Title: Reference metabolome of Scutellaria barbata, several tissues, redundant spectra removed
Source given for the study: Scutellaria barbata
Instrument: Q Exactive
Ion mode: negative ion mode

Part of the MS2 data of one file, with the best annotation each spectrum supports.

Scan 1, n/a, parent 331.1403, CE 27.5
++++ (> 50 %): [59.0139 [C2H3O2-]; 71.0139 [C3H3O2-]; 331.1402 [C15H23O8- (precursor)]]
+++ (15–50 %): [89.0245 [C3H5O3-]; 101.0246 [C4H5O3-]; 113.0246 [C5H5O3-]; 119.0352 [C4H7O4-]]
++ (4–15 %): [69.0864; 73.0296 [C3H5O2-]; 83.0140 [C4H3O2-]; 85.0297 [C4H5O2-]; 95.0140 [C5H3O2-]; 107.0870 [C8H11-]; 151.0763 [C9H11O2- loss of C6H12O6]]
+ (≤ 4 %): [55.0188; 92.9986; 135.0455; 161.0458]
What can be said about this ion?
C15H23O8-; most likely C15H24O8 as [M-H]-. No structure assigned.

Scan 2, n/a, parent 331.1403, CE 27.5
++++ (> 50 %): [59.0139 [C2H3O2-]; 71.0139 [C3H3O2-]; 331.1402 [C15H23O8- (precursor)]]
+++ (15–50 %): [89.0245 [C3H5O3-]; 101.0246 [C4H5O3-]; 113.0246 [C5H5O3-]; 119.0352 [C4H7O4-]]
++ (4–15 %): [69.0864; 73.0296 [C3H5O2-]; 83.0140 [C4H3O2-]; 85.0297 [C4H5O2-]; 95.0140 [C5H3O2-]; 107.0870 [C8H11-]; 151.0763 [C9H11O2- loss of C6H12O6]]
+ (≤ 4 %): [55.0188; 92.9986; 135.0455; 161.0458]
Best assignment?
C15H23O8-; most likely C15H24O8 as [M-H]-. No structure assigned.

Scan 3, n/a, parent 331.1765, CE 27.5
++++ (> 50 %): [59.0139 [C2H3O2-]]
++ (4–15 %): [71.0139 [C3H3O2-]; 101.0244 [C4H5O3-]]
+ (≤ 4 %): [73.0295; 85.0296; 113.0249; 161.0457; 161.1008; 289.1669]
Annotation?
C16H27O7-; most likely C16H28O7 as [M-H]-. No structure assigned.

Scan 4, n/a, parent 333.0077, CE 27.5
++++ (> 50 %): [253.0507 [C15H9O4- loss of SO3]]
++ (4–15 %): [254.0541; 333.0075 [C15H9O7S- (precursor)]]
+ (≤ 4 %): [63.0240; 143.0505; 209.0612]
Which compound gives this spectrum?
C15H9O7S-; most likely C15H10O7S as [M-H]-. No structure assigned. Likely class: Isoflavonoids.

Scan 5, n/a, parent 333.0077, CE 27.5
++++ (> 50 %): [253.0508 [C15H9O4- loss of SO3]]
++ (4–15 %): [254.0543; 333.0077 [C15H9O7S- (precursor)]]
+ (≤ 4 %): [63.0241; 209.0609]
Annotation?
C15H9O7S-; most likely C15H10O7S as [M-H]-. No structure assigned. Likely class: Isoflavonoids.

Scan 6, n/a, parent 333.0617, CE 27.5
++++ (> 50 %): [83.0139 [C4H3O2-]; 135.0453 [C8H7O2- loss of C8H6O6]; 211.0250 [C9H7O6- loss of C7H6O2]]
+++ (15–50 %): [107.0141; 133.0297 [C8H5O2-]; 139.0399 [C7H7O3- loss of C9H6O5]; 178.9986; 333.0613 [C16H13O8- (precursor)]]
++ (4–15 %): [65.0034 [C4HO-]; 99.0091 [C4H3O3-]; 117.0349 [C8H5O-]; 169.0147 [C7H5O5- loss of C9H8O3]; 177.0196 [C9H5O4- loss of C7H8O4]; 187.0403 [C11H7O3- loss of C5H6O5]; 255.0301; 269.0445; 301.0365 [C15H9O7- loss of CH4O]; 315.0523 [C16H11O7- loss of H2O]]
Best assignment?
C16H13O8-; most likely C16H14O8 as [M-H]-. No structure assigned.

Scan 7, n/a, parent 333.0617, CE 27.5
++++ (> 50 %): [65.0033 [C4HO-]; 136.9881; 257.0456 [C14H9O5- loss of C2H4O3]]
+++ (15–50 %): [119.0504 [C8H7O-]; 121.0297 [C7H5O2-]; 125.0246 [C6H5O3-]; 333.0619 [C16H13O8- (precursor)]]
++ (4–15 %): [143.0504 [C10H7O- loss of C6H6O7]; 145.0294 [C9H5O2- loss of C7H8O6]; 161.0610 [C10H9O2- loss of C6H4O6]; 169.0145 [C7H5O5- loss of C9H8O3]; 175.0402 [C10H7O3- loss of C6H6O5]; 187.0401 [C11H7O3- loss of C5H6O5]; 215.0350 [C12H7O4- loss of C4H6O4]; 217.0505 [C12H9O4- loss of C4H4O4]; 229.0511 [C13H9O4- loss of C3H4O4]; 258.0486; 289.0714 [C15H13O6- loss of CO2]]
What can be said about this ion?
C16H13O8-; most likely C16H14O8 as [M-H]-. No structure assigned.

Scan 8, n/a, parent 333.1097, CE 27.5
++++ (> 50 %): [289.1198 [C15H17N2O4- loss of CO2]]
+++ (15–50 %): [122.0614 [C7H8NO-]; 138.0563 [C7H8NO2- loss of C9H9NO4]]
++ (4–15 %): [94.0663 [C6H8N-]; 106.0664 [C7H8N-]; 120.0456 [C7H6NO-]; 132.0459 [C8H6NO-]; 290.1230; 333.1077 [C16H17N2O6- (precursor)]]
+ (≤ 4 %): [104.0509; 105.0347; 117.0346; 123.0326; 135.0454; 150.0562; 241.0506; 241.0982; 269.0456]
Annotation?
C16H17N2O6-; most likely C16H18N2O6 as [M-H]-. No structure assigned.

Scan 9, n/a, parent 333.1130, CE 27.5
++++ (> 50 %): [128.0355 [C5H6NO3-]; 241.0656 [C10H13N2O3S- loss of C3H8O3]]
+++ (15–50 %): [333.1130 [C13H21N2O6S- (precursor)]]
++ (4–15 %): [58.0298 [C2H4NO-]; 59.0139 [C2H3O2-]; 82.0299 [C4H4NO-]; 117.0349 [C8H5O-]; 150.0562 [C8H8NO2- loss of C5H13NO4S]]
+ (≤ 4 %): [71.0140; 110.0247; 129.0390; 142.0512; 172.0436; 185.0249; 198.0595; 242.0685; 269.0468; 297.0382]
Annotation?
C13H21N2O6S-; most likely C13H22N2O6S as [M-H]-. No structure assigned.

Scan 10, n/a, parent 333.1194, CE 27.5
++++ (> 50 %): [333.1195 [C14H21O9- (precursor)]]
+++ (15–50 %): [59.0139 [C2H3O2-]; 71.0139 [C3H3O2-]; 75.0088 [C2H3O3-]; 85.0296 [C4H5O2-]; 113.0246 [C5H5O3-]; 157.0871 [C8H13O3- loss of C6H8O6]]
++ (4–15 %): [57.0347 [C3H5O-]; 72.9931 [C2HO3-]; 87.0089 [C3H3O3-]; 89.0244 [C3H5O3-]; 95.0140 [C5H3O2-]; 99.0089 [C4H3O3-]; 175.0252 [C6H7O6- loss of C8H14O3]]
+ (≤ 4 %): [103.0039 [C3H3O4-]; 117.0347 [C8H5O-]; 139.0766 [C8H11O2- loss of C6H10O7]; 315.1079 [C14H19O8- loss of H2O]]
Annotation?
C14H21O9-; most likely C14H22O9 as [M-H]-. No structure assigned. Likely class: Organooxygen compounds.

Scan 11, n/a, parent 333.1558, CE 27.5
++++ (> 50 %): [101.0246 [C4H5O3-]; 333.1558 [C15H25O8- (precursor)]]
+++ (15–50 %): [59.0139 [C2H3O2-]; 71.0139 [C3H3O2-]; 73.0295 [C3H5O2-]; 85.0296 [C4H5O2-]; 113.0246 [C5H5O3-]]
++ (4–15 %): [55.0189 [C3H3O-]; 57.0345 [C3H5O-]; 61.9883; 83.0139 [C4H3O2-]; 86.0011; 89.0245 [C3H5O3-]; 95.0138 [C5H3O2-]; 99.0087 [C4H3O3-]; 109.0297 [C6H5O2-]; 161.0457 [C6H9O5- loss of C9H16O3]; 289.1662 [C14H25O6- loss of CO2]]
What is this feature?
Ion formula C15H25O8-; adduct and structure open.

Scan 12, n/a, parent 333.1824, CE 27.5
++++ (> 50 %): [58.0298 [C2H4NO-]; 116.0508 [C8H6N-]; 171.1141 [C8H15N2O2- loss of C10H10O2]; 242.1190 [C15H16NO2- loss of C3H9NO2]; 301.1559 [C17H21N2O3- loss of CH4O]]
+++ (15–50 %): [91.0555 [C7H7-]; 118.0664 [C8H8N-]; 123.0929 [C7H11N2-]; 129.1037 [C6H13N2O-]; 139.0878 [C7H11N2O- loss of C11H14O3]; 174.0560 [C10H8NO2- loss of C8H17NO2]; 210.1011 [C10H14N2O3-•]; 253.0512; 257.1661 [C16H21N2O- loss of C2H4O3]; 259.1458 [C15H19N2O2- loss of C3H6O2]]
++ (4–15 %): [215.1559 [C14H19N2- loss of C4H6O4]; 291.1710 [C16H23N2O3- loss of C2H2O]; 333.1819 [C18H25N2O4- (precursor)]]
What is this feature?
Ion formula C18H25N2O4-; adduct and structure open. Likely class: Carboxylic acids and derivatives.
